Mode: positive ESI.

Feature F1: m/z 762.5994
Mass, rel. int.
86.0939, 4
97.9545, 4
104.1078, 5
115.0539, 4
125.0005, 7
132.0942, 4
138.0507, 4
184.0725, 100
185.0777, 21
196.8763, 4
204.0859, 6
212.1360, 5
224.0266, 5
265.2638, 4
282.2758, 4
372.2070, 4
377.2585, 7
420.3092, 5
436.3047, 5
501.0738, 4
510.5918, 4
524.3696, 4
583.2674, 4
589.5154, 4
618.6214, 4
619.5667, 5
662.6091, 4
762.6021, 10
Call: phosphatidylcholine; PC 34:0; C42H84NO8P; [M+H]+. It comes off at 8.4 min.
Annotated peaks: m/z 104.1078 C5H14NO+; m/z 125.0005 C2H6O4P+; m/z 184.0725 C5H15NO4P+; m/z 204.0859 C8H14NO5+; m/z 524.3696 C26H55NO7P+; m/z 618.6214 C41H80NO2+; m/z 619.5667 C40H75O4+; m/z 762.6021 precursor

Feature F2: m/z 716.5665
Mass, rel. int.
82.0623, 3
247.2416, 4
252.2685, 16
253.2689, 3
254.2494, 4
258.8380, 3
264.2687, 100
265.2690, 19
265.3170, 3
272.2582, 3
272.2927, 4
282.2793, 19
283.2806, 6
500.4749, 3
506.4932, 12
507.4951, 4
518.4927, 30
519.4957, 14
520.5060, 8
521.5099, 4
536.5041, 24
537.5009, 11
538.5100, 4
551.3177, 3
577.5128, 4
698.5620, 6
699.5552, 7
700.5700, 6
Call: Ion C40H78NO9+, likely [M+H]+ of C40H77NO9; structure open. Class: Sphingolipids. It comes off at 10.8 min.
Annotated peaks: m/z 252.2685 C17H34N+; m/z 264.2687 C18H34N+; m/z 272.2927 C17H38NO+; m/z 282.2793 C18H36NO+; m/z 506.4932 C33H64NO2+; m/z 518.4927 C34H64NO2+; m/z 520.5060 C34H66NO2+; m/z 521.5099 C38H65+; m/z 536.5041 C34H66NO3+; m/z 537.5009 C38H65O+

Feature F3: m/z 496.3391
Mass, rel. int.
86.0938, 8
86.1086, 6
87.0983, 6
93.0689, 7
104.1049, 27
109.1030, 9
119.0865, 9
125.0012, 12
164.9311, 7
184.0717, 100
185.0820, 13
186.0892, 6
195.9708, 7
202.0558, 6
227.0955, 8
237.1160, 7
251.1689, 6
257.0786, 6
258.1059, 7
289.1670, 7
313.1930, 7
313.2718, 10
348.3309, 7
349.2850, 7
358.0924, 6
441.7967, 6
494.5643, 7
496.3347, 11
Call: Composition C24H51NO7P+; not identified further. Class: Glycerophospholipids. It comes off at 6.6 min.
Annotated peaks: m/z 93.0689 C7H9+; m/z 184.0717 C9H12O4+•; m/z 186.0892 C5H17NO4P+; m/z 257.0786 C8H18O7P+; m/z 313.2718 C19H37O3+; m/z 349.2850 C19H42O3P+; m/z 496.3347 precursor

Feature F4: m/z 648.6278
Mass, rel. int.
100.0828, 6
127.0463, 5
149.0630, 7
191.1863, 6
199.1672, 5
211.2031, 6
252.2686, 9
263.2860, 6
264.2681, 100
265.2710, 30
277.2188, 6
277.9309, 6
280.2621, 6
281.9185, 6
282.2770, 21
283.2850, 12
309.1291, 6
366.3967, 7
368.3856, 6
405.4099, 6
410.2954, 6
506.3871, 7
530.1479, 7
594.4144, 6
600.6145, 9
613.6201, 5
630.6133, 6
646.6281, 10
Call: [M+H]+ of Cer 18:1;O2/24:1, C42H81NO3 (rule-based lipid annotation). It comes off at 12.5 min.
Annotated peaks: m/z 252.2686 C17H34N+; m/z 264.2681 C18H34N+; m/z 280.2621 C18H34NO+; m/z 282.2770 C18H36NO+; m/z 405.4099 C28H53O+

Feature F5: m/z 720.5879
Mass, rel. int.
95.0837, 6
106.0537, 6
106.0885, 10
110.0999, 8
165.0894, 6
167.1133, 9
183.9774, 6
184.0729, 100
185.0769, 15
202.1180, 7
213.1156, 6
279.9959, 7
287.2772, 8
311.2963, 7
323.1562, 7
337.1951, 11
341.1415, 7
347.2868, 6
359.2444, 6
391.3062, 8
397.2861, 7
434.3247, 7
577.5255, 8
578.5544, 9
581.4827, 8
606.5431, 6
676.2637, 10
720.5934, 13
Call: Level 3: PC O-32:0 | C40H82NO7P | [M+H]+. It comes off at 9.3 min.
Annotated peaks: m/z 184.0729 C5H15NO4P+; m/z 606.5431 C38H72NO4+; m/z 720.5934 precursor

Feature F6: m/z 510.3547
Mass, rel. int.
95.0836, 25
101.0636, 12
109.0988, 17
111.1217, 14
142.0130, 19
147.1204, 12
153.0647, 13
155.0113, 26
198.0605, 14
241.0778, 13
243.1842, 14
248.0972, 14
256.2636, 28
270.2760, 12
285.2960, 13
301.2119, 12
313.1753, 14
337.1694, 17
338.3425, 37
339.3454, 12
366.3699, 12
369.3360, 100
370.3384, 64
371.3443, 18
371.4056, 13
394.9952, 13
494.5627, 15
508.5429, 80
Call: Lipid: LPE 20:0 (C25H52NO7P, [M+H]+). The spectrum gives chain length, not branching or attachment site. It comes off at 8.1 min.
Annotated peaks: m/z 142.0130 C5H4NO4+; m/z 256.2636 C16H34NO+; m/z 313.1753 C13H30O6P+; m/z 338.3425 C22H44NO+; m/z 369.3360 C23H45O3+

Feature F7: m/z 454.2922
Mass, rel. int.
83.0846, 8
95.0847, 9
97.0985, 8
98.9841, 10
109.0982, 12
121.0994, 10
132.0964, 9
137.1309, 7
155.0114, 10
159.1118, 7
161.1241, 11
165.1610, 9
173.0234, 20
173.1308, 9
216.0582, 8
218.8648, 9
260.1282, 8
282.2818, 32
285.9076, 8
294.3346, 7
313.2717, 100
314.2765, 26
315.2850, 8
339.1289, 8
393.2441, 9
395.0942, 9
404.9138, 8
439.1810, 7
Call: lysophosphatidylethanolamine; LPE 16:0; C21H44NO7P; [M+H]+. It comes off at 6.7 min.
Annotated peaks: m/z 83.0846 C6H11+; m/z 95.0847 C7H11+; m/z 98.9841 H4O4P+; m/z 313.2717 C19H37O3+

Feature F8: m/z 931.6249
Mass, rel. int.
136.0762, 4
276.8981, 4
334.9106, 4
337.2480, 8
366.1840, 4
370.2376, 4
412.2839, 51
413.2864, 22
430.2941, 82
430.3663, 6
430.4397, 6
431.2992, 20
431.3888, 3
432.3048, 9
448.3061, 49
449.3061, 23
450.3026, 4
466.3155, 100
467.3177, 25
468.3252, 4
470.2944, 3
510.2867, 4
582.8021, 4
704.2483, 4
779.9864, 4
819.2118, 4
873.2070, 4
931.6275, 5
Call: Composition C52H87N2O12+; not identified further. Class: Steroids and steroid derivatives. It comes off at 5.0 min.
Annotated peaks: m/z 136.0762 C8H10NO+; m/z 337.2480 C19H33N2O3+; m/z 366.1840 C26H24NO+; m/z 412.2839 C26H38NO3+; m/z 430.2941 C26H40NO4+; m/z 430.3663 C28H48NO2+; m/z 430.4397 C30H56N+; m/z 448.3061 C26H42NO5+; m/z 449.3061 C30H41O3+; m/z 466.3155 C26H44NO6+; m/z 468.3252 C33H42NO+; m/z 931.6275 precursor

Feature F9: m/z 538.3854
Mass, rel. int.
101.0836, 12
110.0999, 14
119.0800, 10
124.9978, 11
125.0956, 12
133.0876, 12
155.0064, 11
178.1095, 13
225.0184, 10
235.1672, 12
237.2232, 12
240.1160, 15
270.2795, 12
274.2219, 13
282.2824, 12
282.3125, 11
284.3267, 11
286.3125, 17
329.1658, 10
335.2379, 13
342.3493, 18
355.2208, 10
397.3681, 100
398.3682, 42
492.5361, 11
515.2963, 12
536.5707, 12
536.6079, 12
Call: lysophosphatidylethanolamine; LPE 22:0; C27H56NO7P; [M+H]+. The spectrum gives chain length, not branching or attachment site. It comes off at 8.7 min.
Annotated peaks: m/z 125.0956 C8H13O+; m/z 270.2795 C17H36NO+; m/z 397.3681 C25H49O3+

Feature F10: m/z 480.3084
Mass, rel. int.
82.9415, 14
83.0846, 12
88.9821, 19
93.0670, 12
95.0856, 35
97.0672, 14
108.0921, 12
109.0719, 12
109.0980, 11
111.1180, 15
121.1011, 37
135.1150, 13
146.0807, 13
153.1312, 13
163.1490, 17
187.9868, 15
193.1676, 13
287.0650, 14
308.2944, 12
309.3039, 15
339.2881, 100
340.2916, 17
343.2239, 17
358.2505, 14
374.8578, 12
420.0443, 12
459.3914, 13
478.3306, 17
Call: Level 3: LPE 18:1 | C23H46NO7P | [M+H]+. The chain is known only by its carbons and double bonds. It comes off at 6.7 min.
Annotated peaks: m/z 83.0846 C6H11+; m/z 95.0856 C7H11+; m/z 121.1011 C9H13+; m/z 146.0807 C6H12NO3+; m/z 163.1490 C12H19+; m/z 187.9868 C6H5O5P+•; m/z 308.2944 C20H38NO+; m/z 339.2881 C21H39O3+; m/z 343.2239 C15H36O6P+; m/z 358.2505 C19H37NO3P+

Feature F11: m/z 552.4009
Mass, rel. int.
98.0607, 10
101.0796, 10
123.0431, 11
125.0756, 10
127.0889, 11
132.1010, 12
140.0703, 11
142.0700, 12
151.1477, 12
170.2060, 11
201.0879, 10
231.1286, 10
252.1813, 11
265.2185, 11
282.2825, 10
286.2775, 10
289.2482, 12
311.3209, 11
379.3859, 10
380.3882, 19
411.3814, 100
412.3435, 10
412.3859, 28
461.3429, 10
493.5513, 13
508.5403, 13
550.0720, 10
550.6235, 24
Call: Ion formula probably C28H59NO7P+. Class: Glycerophospholipids. It comes off at 9.2 min.
Annotated peaks: m/z 98.0607 C5H8NO+; m/z 123.0431 C7H7O2+; m/z 132.1010 C6H14NO2+; m/z 140.0703 C7H10NO2+; m/z 151.1477 C11H19+; m/z 201.0879 C6H18O5P+; m/z 380.3882 C25H50NO+; m/z 411.3814 C26H51O3+; m/z 412.3435 C24H46NO4+

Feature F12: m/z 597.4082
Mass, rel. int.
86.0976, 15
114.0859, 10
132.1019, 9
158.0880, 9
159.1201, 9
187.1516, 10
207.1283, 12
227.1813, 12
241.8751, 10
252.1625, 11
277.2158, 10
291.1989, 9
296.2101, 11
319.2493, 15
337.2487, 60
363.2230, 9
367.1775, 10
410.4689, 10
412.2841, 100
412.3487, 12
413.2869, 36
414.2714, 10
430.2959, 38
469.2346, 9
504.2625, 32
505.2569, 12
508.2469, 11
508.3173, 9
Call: Not annotated. It comes off at 5.0 min.

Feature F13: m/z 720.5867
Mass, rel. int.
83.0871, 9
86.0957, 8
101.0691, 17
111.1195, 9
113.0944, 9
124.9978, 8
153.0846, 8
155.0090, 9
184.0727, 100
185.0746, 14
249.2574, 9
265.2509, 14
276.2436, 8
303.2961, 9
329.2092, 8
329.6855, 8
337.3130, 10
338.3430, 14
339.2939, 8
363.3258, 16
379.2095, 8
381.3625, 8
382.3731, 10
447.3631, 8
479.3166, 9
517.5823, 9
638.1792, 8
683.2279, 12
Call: [M+H]+ of PC O-32:0, C40H82NO7P (rule-based lipid annotation). It comes off at 10.0 min.
Annotated peaks: m/z 86.0957 C5H12N+; m/z 184.0727 C5H15NO4P+; m/z 249.2574 C18H33+; m/z 265.2509 C18H33O+; m/z 338.3430 C22H44NO+; m/z 363.3258 C24H43O2+

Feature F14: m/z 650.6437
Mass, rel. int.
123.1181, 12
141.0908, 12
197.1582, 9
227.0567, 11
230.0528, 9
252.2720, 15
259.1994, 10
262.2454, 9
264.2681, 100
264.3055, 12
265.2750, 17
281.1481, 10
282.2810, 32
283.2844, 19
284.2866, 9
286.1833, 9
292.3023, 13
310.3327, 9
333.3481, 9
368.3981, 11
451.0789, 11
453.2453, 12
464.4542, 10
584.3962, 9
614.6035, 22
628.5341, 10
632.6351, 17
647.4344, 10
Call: Cer 18:1;O2/24:0, C42H83NO3, [M+H]+; ceramide by its class-specific fragments. It comes off at 11.9 min.
Annotated peaks: m/z 141.0908 C8H13O2+; m/z 264.2681 C18H34N+; m/z 632.6351 C42H82NO2+ loss of H2O

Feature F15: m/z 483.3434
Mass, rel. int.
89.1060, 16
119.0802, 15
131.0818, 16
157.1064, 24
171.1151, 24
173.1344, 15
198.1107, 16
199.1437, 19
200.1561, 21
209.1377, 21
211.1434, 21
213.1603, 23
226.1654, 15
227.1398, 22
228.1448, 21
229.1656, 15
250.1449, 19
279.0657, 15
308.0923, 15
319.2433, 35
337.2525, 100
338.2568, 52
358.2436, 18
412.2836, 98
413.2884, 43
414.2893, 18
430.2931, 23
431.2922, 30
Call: [M+NH4]+ of C26H43NO6: glycocholic acid, CC(CCC(=O)NCC(=O)O)C1CCC2C3C(O)CC4CC(O)CCC4(C)C3CC(O)C12C, or an isomer much like it. Class: Steroids and steroid derivatives. It comes off at 5.0 min.
Structure candidates for C26H43NO6 [M+NH4]+, most likely first: glycocholic acid, CC(CCC(=O)NCC(=O)O)C1CCC2C3C(O)CC4CC(O)CCC4(C)C3CC(O)C12C (27%); CC(CCC(=O)NCC(=O)O)C1CCC2C3CC(O)C4CC(O)CCC4(C)C3CC(O)C12C (13%); CC(CCC(=O)NCC(=O)O)C1CCC2C3(O)CCC4CC(O)CCC4(C)C3CC(O)C12C (12%); glycohyocholic acid, CC(CCC(=O)NCC(=O)O)C1CCC2C3C(O)C(O)C4CC(O)CCC4(C)C3CCC12C (5%); other (43%)
Annotated peaks: m/z 131.0818 C5H11N2O2+; m/z 199.1437 C10H19N2O2+; m/z 200.1561 C15H20+•; m/z 209.1377 C9H21O5+; m/z 211.1434 C11H19N2O2+; m/z 213.1603 C11H21N2O2+; m/z 227.1398 C11H19N2O3+; m/z 250.1449 C14H20NO3+; m/z 319.2433 C24H31+; m/z 337.2525 C24H33O+; m/z 338.2568 C19H34N2O3+•; m/z 412.2836 C26H38NO3+ loss of H9NO3; m/z 430.2931 C26H40NO4+ loss of 2 H2O + NH3; m/z 431.2922 C25H39N2O4+ loss of CH8O2

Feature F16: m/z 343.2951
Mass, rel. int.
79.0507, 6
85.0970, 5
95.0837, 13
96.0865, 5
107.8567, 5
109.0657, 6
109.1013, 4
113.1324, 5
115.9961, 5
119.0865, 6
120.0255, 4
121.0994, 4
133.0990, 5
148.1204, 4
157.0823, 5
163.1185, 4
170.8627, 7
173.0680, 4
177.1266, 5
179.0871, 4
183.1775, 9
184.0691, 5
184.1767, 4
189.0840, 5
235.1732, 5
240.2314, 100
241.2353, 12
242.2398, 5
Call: Composition C19H39N2O3+; not identified further. Class: Carboxylic acids and derivatives. It comes off at 5.5 min.
Annotated peaks: m/z 109.0657 C7H9O+; m/z 109.1013 C8H13+; m/z 113.1324 C8H17+; m/z 177.1266 C12H17O+; m/z 240.2314 C15H30NO+

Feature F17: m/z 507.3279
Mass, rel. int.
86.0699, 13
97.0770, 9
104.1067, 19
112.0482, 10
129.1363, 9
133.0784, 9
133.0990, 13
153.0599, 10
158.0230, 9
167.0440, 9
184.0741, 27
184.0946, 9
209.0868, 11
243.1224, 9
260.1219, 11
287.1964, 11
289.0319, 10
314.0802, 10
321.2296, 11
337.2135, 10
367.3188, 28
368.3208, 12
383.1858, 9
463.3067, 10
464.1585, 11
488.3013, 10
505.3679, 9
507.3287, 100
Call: Unknown. It comes off at 7.6 min.

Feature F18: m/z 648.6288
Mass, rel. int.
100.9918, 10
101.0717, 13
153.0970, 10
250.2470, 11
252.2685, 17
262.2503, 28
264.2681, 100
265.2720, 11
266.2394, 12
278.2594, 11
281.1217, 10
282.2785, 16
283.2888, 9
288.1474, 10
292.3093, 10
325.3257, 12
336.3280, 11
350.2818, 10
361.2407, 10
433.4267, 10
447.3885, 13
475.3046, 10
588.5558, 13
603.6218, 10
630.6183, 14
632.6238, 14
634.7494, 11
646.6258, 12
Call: [M+H]+ of Cer 18:1;O2/24:1, C42H81NO3 (rule-based lipid annotation). It comes off at 10.6 min.
Annotated peaks: m/z 252.2685 C17H34N+; m/z 264.2681 C18H34N+; m/z 282.2785 C18H36NO+; m/z 630.6183 C42H80NO2+ loss of H2O

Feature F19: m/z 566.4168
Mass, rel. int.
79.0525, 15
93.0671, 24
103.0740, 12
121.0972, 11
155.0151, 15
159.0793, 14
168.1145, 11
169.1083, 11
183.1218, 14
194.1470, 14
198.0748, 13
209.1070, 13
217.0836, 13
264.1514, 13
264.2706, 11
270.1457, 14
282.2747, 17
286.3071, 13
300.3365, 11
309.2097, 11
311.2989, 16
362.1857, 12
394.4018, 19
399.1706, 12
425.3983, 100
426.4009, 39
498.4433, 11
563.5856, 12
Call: Lipid: LPE 24:0 (C29H60NO7P, [M+H]+). It comes off at 9.9 min.
Annotated peaks: m/z 159.0793 C11H11O+; m/z 198.0748 C9H12NO4+; m/z 217.0836 C6H18O6P+; m/z 270.1457 C10H25NO5P+; m/z 394.4018 C26H52NO+; m/z 425.3983 C27H53O3+

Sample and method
Study organism: Pseudomonas aeruginosa group
Acquired on: maXis
This injection: setting: pH 5; material: sputum culture in artificial CF medium
Title: WinCF pH Experiments
Keywords: cystic fibrosis
MassIVE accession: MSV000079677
